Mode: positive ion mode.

MsmsSpectrum(Title="S1", SelectedIonMz=445.2945, PrecursorCharge="1+", mass_to_charge=[133.101, 161.134, 147.117, 123.115, 135.117, 109.102, 137.131, 107.085, 163.147, 189.164, 95.086, 245.226, 159.115, 175.148, 177.090, 121.101, 199.111, 119.084], rel=[999, 832, 815, 809, 799, 781, 654, 627, 589, 568, 553, 523, 520, 476, 451, 445, 439, 419], annotation=["", "", "C11H15+", "", "C10H15+", "C8H13+", "", "C8H11+", "C12H19+", "C14H21+", "C7H11+", "C18H29+", "", "C13H19+", "C11H13O2+", "", "C14H15O+", ""])
Annotation: Composition C27H41O5+; not identified further. It comes off at 5.1 min.

MsmsSpectrum(Title="S2", SelectedIonMz=227.0912, PrecursorCharge="1+", mass_to_charge=[119.085, 135.081, 105.073, 181.094, 115.053, 117.069, 107.087, 163.075, 147.080, 123.080, 111.045, 121.067, 191.064, 136.085, 151.116, 209.074, 143.084, 148.073], rel=[999, 245, 188, 169, 159, 151, 150, 144, 143, 137, 129, 123, 113, 112, 101, 98, 91, 85], annotation=["C9H11+ (loss of C2H4O5)", "C9H11O+ (loss of C2H4O4)", "", "", "C9H7+ (loss of C2H8O5)", "C9H9+ (loss of C2H6O5)", "", "C10H11O2+ (loss of CH2O2 + H2O)", "C10H11O+ (loss of CH4O4)", "C8H11O+ (loss of C3H4O4)", "", "", "", "", "", "", "", ""])
Annotation: Composition C11H15O5+; not identified further. It comes off at 1.8 min.

MsmsSpectrum(Title="S3", SelectedIonMz=295.1653, PrecursorCharge="1+", mass_to_charge=[136.075, 119.050, 173.100, 119.089, 137.078, 295.170, 261.113, 149.093, 118.064, 171.082, 168.112, 131.086, 148.070, 209.116, 212.135], rel=[999, 260, 94, 73, 65, 60, 57, 55, 51, 49, 47, 45, 40, 40, 40], annotation=["C8H10NO+ (loss of C7H13NO3)", "", "", "", "", "", "", "", "", "", "", "C10H11+ (loss of C5H12N2O4)", "", "C12H17O3+ (loss of C3H6N2O)", ""])
Annotation: Likely formula C15H22N2O4 ([M+H]+, ion C15H23N2O4+). Class: Carboxylic acids and derivatives. It comes off at 2.2 min.

MsmsSpectrum(Title="S4", SelectedIonMz=196.1330, PrecursorCharge="1+", mass_to_charge=[109.064, 133.101, 105.071, 154.123, 107.085, 137.096, 136.111, 109.101, 161.095, 119.085, 135.044, 135.082, 118.079, 103.054, 131.084, 107.047, 119.067, 166.048], rel=[999, 624, 536, 485, 442, 354, 275, 259, 247, 152, 123, 117, 99, 87, 80, 66, 66, 65], annotation=["C7H9O+ (loss of C4H9NO)", "", "C8H9+ (loss of C3H9NO2)", "C9H16NO+ (loss of C2H2O)", "C8H11+ (loss of C3H7NO2)", "C9H13O+ (loss of C2H5NO)", "C9H14N+ (loss of C2H4O2)", "C8H13+ (loss of C3H5NO2)", "C11H13O+ (loss of H2O + NH3)", "C9H11+ (loss of C2H7NO2)", "", "", "", "C8H7+ (loss of C3H11NO2)", "", "", "", ""])
Annotation: Composition C11H18NO2+; not identified further. It comes off at 3.0 min.

MsmsSpectrum(Title="S5", SelectedIonMz=485.3247, PrecursorCharge="1+", mass_to_charge=[421.310, 485.323, 467.316, 173.131, 439.319, 205.157, 119.085, 215.142, 468.318, 149.133, 175.113, 135.118, 133.100, 177.126, 233.153, 121.102, 175.150, 109.102], rel=[999, 826, 823, 552, 501, 473, 365, 344, 341, 331, 330, 322, 320, 318, 318, 308, 305, 303], annotation=["C29H41O2+ (loss of CH2O2 + H2O)", "C30H45O5+ (precursor)", "C30H43O4+ (loss of H2O)", "", "C29H43O3+ (loss of CH2O2)", "", "C9H11+", "C15H19O+", "", "C11H17+", "", "", "", "", "C15H21O2+", "", "", "C8H13+"])
Annotation: Likely formula C30H44O5 ([M+H]+, ion C30H45O5+). It comes off at 5.2 min.
Chance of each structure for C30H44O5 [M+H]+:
0.10 C=C(C)C1CCC2(C(=O)O)CCC3(C(=O)O)C(CCC4C5(C)CCC(=O)C(C)(C)C5CCC43C)C12
0.03 CC1(C(=O)O)CC(O)C2(C)CCC3(C)C(=CC(=O)C4C5(C)CCC(=O)C(C)(C)C5CCC43C)C2C1
0.03 Propapyriogenin A2, CC1(C)CC2C3=CC(O)C4C5(C)CCC(=O)C(C)(C)C5CCC4(C)C3(C)CCC2(C(=O)O)CC1=O
0.84 not listed

MsmsSpectrum(Title="S6", SelectedIonMz=181.1221, PrecursorCharge="1+", mass_to_charge=[121.101, 105.070, 119.085, 107.085, 103.053, 123.081, 122.102, 95.086, 133.077, 135.115, 106.077, 117.069, 145.104, 133.098, 137.097, 163.113, 134.103, 121.063], rel=[999, 869, 283, 231, 147, 136, 130, 124, 101, 84, 82, 68, 66, 65, 62, 60, 55, 53], annotation=["", "C8H9+ (loss of C3H8O2)", "C9H11+ (loss of C2H6O2)", "C8H11+ (loss of C3H6O2)", "", "C8H11O+ (loss of C3H6O)", "", "C7H11+ (loss of C4H6O2)", "", "", "", "C9H9+ (loss of C2H8O2)", "", "", "", "", "", ""])
Annotation: Composition C11H17O2+; not identified further. It comes off at 2.6 min.

MsmsSpectrum(Title="S7", SelectedIonMz=457.2946, PrecursorCharge="1+", mass_to_charge=[317.138, 457.297, 137.132, 159.114, 121.101, 133.100, 185.131, 135.119, 209.130, 318.142, 285.185, 173.133, 109.099, 185.096, 123.117, 283.166, 187.114, 95.086], rel=[999, 609, 526, 449, 415, 409, 398, 388, 347, 341, 326, 324, 315, 306, 301, 300, 293, 292], annotation=["C18H21O5+ (loss of C10H20)", "C28H41O5+ (precursor)", "C10H17+", "", "", "", "", "", "", "", "C19H25O2+ (loss of C9H16O3)", "C13H17+", "", "C13H13O+", "C9H15+", "", "", "C7H11+"])
Annotation: Composition C28H41O5+; not identified further. It comes off at 4.9 min.

MsmsSpectrum(Title="S8", SelectedIonMz=237.1848, PrecursorCharge="1+", mass_to_charge=[107.085, 121.101, 177.163, 95.085, 109.100, 105.070, 119.085, 159.115, 135.117, 201.164, 108.087, 147.119, 137.134, 133.102, 149.132, 175.150, 137.093, 177.126], rel=[999, 954, 836, 606, 488, 440, 388, 349, 253, 234, 201, 190, 178, 174, 163, 154, 152, 147], annotation=["C8H11+ (loss of C7H14O2)", "", "C13H21+ (loss of C2H4O2)", "C7H11+ (loss of C8H14O2)", "", "C8H9+ (loss of C7H16O2)", "C9H11+ (loss of C6H14O2)", "", "C10H15+ (loss of C5H10O2)", "C15H21+ (loss of 2 H2O)", "", "", "", "", "C11H17+ (loss of C4H8O2)", "", "", ""])
Annotation: Composition C15H25O2+; not identified further. It comes off at 3.3 min.

MsmsSpectrum(Title="S9", SelectedIonMz=315.2310, PrecursorCharge="1+", mass_to_charge=[203.106, 157.102, 213.127, 217.122, 175.111, 185.133, 143.083, 145.100, 131.085, 189.089, 185.092, 213.164, 191.106, 297.220, 204.109, 107.086, 231.134, 315.233], rel=[999, 728, 641, 517, 506, 494, 407, 377, 355, 353, 256, 243, 232, 232, 231, 220, 220, 215], annotation=["C13H15O2+ (loss of C8H16)", "", "C15H17O+ (loss of C6H14O)", "C14H17O2+ (loss of C7H14)", "C12H15O+ (loss of C9H16O)", "C14H17+ (loss of C7H14O2)", "", "", "C10H11+ (loss of C11H20O2)", "", "", "C16H21+ (loss of C5H10O2)", "C12H15O2+ (loss of C9H16)", "C21H29O+ (loss of H2O)", "", "C8H11+", "", "C21H31O2+ (precursor)"])
Annotation: Composition C21H31O2+; not identified further. It comes off at 3.8 min.

MsmsSpectrum(Title="S10", SelectedIonMz=316.2841, PrecursorCharge="1+", mass_to_charge=[280.263, 298.274, 250.253, 95.087, 109.102, 262.253, 107.086, 135.113, 133.103, 105.072, 147.116, 281.264, 299.280, 149.133, 123.113, 173.131, 108.083, 316.285], rel=[999, 642, 611, 372, 369, 329, 308, 260, 214, 198, 194, 174, 166, 162, 161, 152, 151, 147], annotation=["C18H34NO+ (loss of 2 H2O)", "C18H36NO2+ (loss of H2O)", "C17H32N+ (loss of CH6O3)", "", "", "C18H32N+ (loss of 3 H2O)", "C8H11+", "", "", "", "C11H15+ (loss of C7H23NO3)", "", "", "C11H17+ (loss of C7H21NO3)", "", "C13H17+ (loss of C5H21NO3)", "", "C18H38NO3+ (precursor)"])
Annotation: Composition C18H38NO3+; not identified further. It comes off at 5.3 min.

MsmsSpectrum(Title="S11", SelectedIonMz=217.1432, PrecursorCharge="1+", mass_to_charge=[121.101, 105.070, 122.104, 181.119, 107.086, 135.116, 119.085], rel=[999, 231, 169, 101, 91, 90, 87], annotation=["", "C8H9+ (loss of C3H12O4)", "", "", "C8H11+ (loss of C3H10O4)", "C10H15+ (loss of CH6O4)", "C9H11+ (loss of C2H10O4)"])
Annotation: Likely formula C11H20O4 ([M+H]+, ion C11H21O4+). It comes off at 2.6 min.

MsmsSpectrum(Title="S12", SelectedIonMz=147.0551, PrecursorCharge="1+", mass_to_charge=[147.055, 130.029, 120.045, 129.045, 104.051, 102.034, 131.033, 117.057, 130.080, 119.061, 103.056, 99.040, 106.073, 129.086, 121.059], rel=[999, 313, 223, 63, 62, 60, 41, 39, 37, 30, 27, 24, 24, 24, 23], annotation=["C8H7N2O+ (precursor)", "", "C7H6NO+ (loss of HCN)", "C8H5N2+ (loss of H2O)", "", "C7H4N+ (loss of CH3NO)", "", "", "", "", "", "", "", "", ""])
Annotation: Likely formula C8H6N2O ([M+H]+, ion C8H7N2O+). It comes off at 1.4 min.
Chance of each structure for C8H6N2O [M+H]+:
0.12 4-quinazolinol, Oc1ncnc2ccccc12
0.04 2H-phthalazin-1-one, O=c1[nH]ncc2ccccc12
0.84 not listed

MsmsSpectrum(Title="S13", SelectedIonMz=413.3043, PrecursorCharge="1+", mass_to_charge=[133.101, 203.178, 301.180, 245.226, 119.086, 189.090, 135.116, 147.116, 159.117, 395.292, 413.302, 121.101, 109.102, 171.117, 107.085, 147.080, 183.115, 287.165], rel=[999, 711, 688, 614, 467, 459, 457, 400, 394, 379, 365, 358, 306, 303, 302, 290, 283, 273], annotation=["", "C15H23+", "C19H25O3+ (loss of C8H16)", "C18H29+ (loss of C9H12O3)", "C9H11+", "C12H13O2+", "C10H15+", "C11H15+", "C12H15+", "C27H39O2+ (loss of H2O)", "C27H41O3+ (precursor)", "", "", "C13H15+", "C8H11+", "C10H11O+", "", "C18H23O3+ (loss of C9H18)"])
Annotation: Composition C27H41O3+; not identified further. Class: Steroids and steroid derivatives. It comes off at 4.1 min.

MsmsSpectrum(Title="S14", SelectedIonMz=325.1619, PrecursorCharge="1+", mass_to_charge=[325.161, 263.160, 307.152, 323.145, 135.078, 119.085, 159.119, 105.070, 149.096, 265.173, 139.076, 191.106, 147.115, 166.052, 183.114, 145.100, 123.080, 107.088], rel=[999, 111, 101, 100, 84, 77, 68, 66, 66, 65, 64, 64, 63, 61, 58, 56, 56, 55], annotation=["C15H26NaO6+ (precursor)", "C14H24NaO3+ (loss of CH2O3)", "C15H24NaO5+ (loss of H2O)", "", "C7H12NaO+ (loss of C8H14O5)", "C9H11+", "", "C8H9+", "C10H13O+ (loss of C5H13NaO5)", "", "C8H11O2+ (loss of C7H15NaO4)", "C12H15O2+ (loss of C3H11NaO4)", "", "", "", "", "C8H11O+", ""])
Annotation: Likely formula C15H26O6 ([M+Na]+, ion C15H26NaO6+). It comes off at 3.1 min.

MsmsSpectrum(Title="S15", SelectedIonMz=459.3454, PrecursorCharge="1+", mass_to_charge=[191.106, 133.100, 147.117, 173.132, 131.084, 171.114, 201.126, 145.103, 211.150, 135.116, 159.115, 175.146, 149.097, 189.163, 199.110, 121.101, 187.149, 119.086], rel=[999, 900, 758, 650, 551, 525, 498, 483, 450, 415, 398, 383, 374, 365, 363, 361, 358, 358], annotation=["C12H15O2+", "", "C11H15+", "C13H17+", "", "", "C14H17O+", "", "", "C10H15+", "", "", "C10H13O+", "C14H21+", "", "", "C14H19+", ""])
Annotation: Composition C29H47O4+; not identified further. It comes off at 4.7 min.

MsmsSpectrum(Title="S16", SelectedIonMz=192.1378, PrecursorCharge="1+", mass_to_charge=[119.049, 109.065, 192.138, 120.053], rel=[999, 185, 111, 84], annotation=["C8H7O+ (loss of C4H11N)", "C7H9O+ (loss of C5H9N)", "C12H18NO+ (precursor)", ""])
Annotation: Composition C12H18NO+; not identified further. It comes off at 4.4 min.

MsmsSpectrum(Title="S17", SelectedIonMz=313.2368, PrecursorCharge="1+", mass_to_charge=[141.127, 277.215, 295.224, 163.115, 107.086, 147.116, 153.128, 135.116, 169.122, 95.087, 109.100, 127.110, 151.111, 121.101, 145.103, 313.238, 119.088, 173.138], rel=[999, 255, 149, 143, 133, 132, 126, 124, 122, 116, 110, 108, 107, 105, 99, 78, 75, 72], annotation=["C9H17O+ (loss of C9H16O3)", "C18H29O2+ (loss of 2 H2O)", "", "", "C8H11+", "C11H15+ (loss of C7H18O4)", "C10H17O+ (loss of C8H16O3)", "C10H15+ (loss of C8H18O4)", "C10H17O2+ (loss of C8H16O2)", "", "C8H13+", "", "C10H15O+ (loss of C8H18O3)", "", "", "C18H33O4+ (precursor)", "", ""])
Annotation: Composition C18H33O4+; not identified further. It comes off at 4.8 min.

MsmsSpectrum(Title="S18", SelectedIonMz=265.1543, PrecursorCharge="1+", mass_to_charge=[120.081, 121.085, 166.086, 116.071, 103.052, 147.053], rel=[999, 130, 121, 87, 54, 51], annotation=["C8H10N+ (loss of C6H11NO3)", "", "C9H12NO2+ (loss of C5H9NO)", "C5H10NO2+ (loss of C9H11NO)", "", ""])
Annotation: Likely formula C14H20N2O3 ([M+H]+, ion C14H21N2O3+). It comes off at 2.2 min.

MsmsSpectrum(Title="S19", SelectedIonMz=289.2160, PrecursorCharge="1+", mass_to_charge=[177.091, 131.086, 159.081, 145.100, 135.116, 133.100, 215.179, 159.117, 117.070, 121.100, 178.092, 163.110, 109.103, 216.183, 95.085, 107.086, 233.190, 105.070], rel=[999, 936, 778, 658, 482, 433, 430, 396, 366, 304, 298, 291, 289, 288, 280, 262, 261, 259], annotation=["C11H13O2+ (loss of C8H16)", "C10H11+ (loss of C9H18O2)", "C11H11O+ (loss of C8H18O)", "", "C10H15+ (loss of C9H14O2)", "", "C16H23+ (loss of C3H6O2)", "C12H15+ (loss of C7H14O2)", "C9H9+ (loss of C10H20O2)", "", "", "", "", "", "C7H11+ (loss of C12H18O2)", "C8H11+ (loss of C11H18O2)", "C16H25O+ (loss of C3H4O)", "C8H9+ (loss of C11H20O2)"])
Annotation: Composition C19H29O2+; not identified further. It comes off at 3.8 min.

MsmsSpectrum(Title="S20", SelectedIonMz=213.1124, PrecursorCharge="1+", mass_to_charge=[119.085, 105.070, 109.065, 149.062, 137.059, 107.085, 149.096, 151.077, 133.066, 147.079, 131.085, 129.070, 179.071, 121.064, 95.086, 139.076, 135.080, 137.097], rel=[999, 776, 723, 370, 351, 349, 326, 300, 258, 247, 225, 202, 189, 176, 170, 150, 148, 140], annotation=["C9H11+ (loss of C2H6O4)", "C8H9+ (loss of C3H8O4)", "C7H9O+ (loss of C4H8O3)", "", "", "C8H11+ (loss of C3H6O4)", "C10H13O+ (loss of CH2O2 + H2O)", "", "", "", "C10H11+ (loss of CH6O4)", "C10H9+ (loss of CH8O4)", "C10H11O3+ (loss of CH6O)", "C8H9O+ (loss of C3H8O3)", "C7H11+ (loss of C4H6O4)", "C8H11O2+ (loss of C3H6O2)", "C9H11O+ (loss of C2H6O3)", "C9H13O+ (loss of C2H4O3)"])
Annotation: Likely formula C11H16O4 ([M+H]+, ion C11H17O4+). It comes off at 1.1 min.

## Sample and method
Organism or sample type: Atta texana
Mass spectrometer: maXis
Method: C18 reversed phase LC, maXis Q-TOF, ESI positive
Setting: fungus garden layer A
Extract: dichloromethane-methanol (2:1)
Material: fungus garden
Title: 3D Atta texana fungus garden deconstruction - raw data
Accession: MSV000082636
